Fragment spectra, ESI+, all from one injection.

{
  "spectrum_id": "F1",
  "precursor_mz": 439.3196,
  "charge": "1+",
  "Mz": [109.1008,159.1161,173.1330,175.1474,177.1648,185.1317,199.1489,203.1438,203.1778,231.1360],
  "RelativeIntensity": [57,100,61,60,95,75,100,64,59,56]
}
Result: Composition C29H43O3+; not identified further. (p = 0.97). Retention 405 s.
Peak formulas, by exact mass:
- 109.1008 C8H13+
- 159.1161 C12H15+
- 173.1330 C13H17+
- 175.1474 C13H19+
- 177.1648 C13H21+
- 185.1317 C14H17+
- 199.1489 C15H19+
- 203.1438 C14H19O+
- 203.1778 C15H23+
- 231.1360 C15H19O2+

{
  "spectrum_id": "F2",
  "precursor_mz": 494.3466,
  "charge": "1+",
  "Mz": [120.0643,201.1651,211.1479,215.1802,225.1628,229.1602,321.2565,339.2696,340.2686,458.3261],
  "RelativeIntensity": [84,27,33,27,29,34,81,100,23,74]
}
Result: [M+H]+, C28H47NO6, CC(O)C(NC(=O)CCC(C)C1CCC2C3CCC4CC(O)CCC4(C)C3CC(O)C12C)C(=O)O, Thr-DCA [level 2]. Retention 305 s.
Peak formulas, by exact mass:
- 120.0643 C4H10NO3+ (piece *NC(C(=O)O)C(C)O)
- 201.1651 C15H21+
- 211.1479 C16H19+
- 215.1802 C16H23+
- 225.1628 C17H21+
- 229.1602 C16H21O+
- 458.3261 C28H44NO4+ loss of 2 H2O

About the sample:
Source given for the study: animalia
Acquired on: maXis
Preparation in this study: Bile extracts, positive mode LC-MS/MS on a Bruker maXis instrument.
Material: bile
Method: positive mode LC-MS/MS, maXis
Study: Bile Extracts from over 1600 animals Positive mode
Tags: Bile Acids, Animals, Bile Salts
Accession: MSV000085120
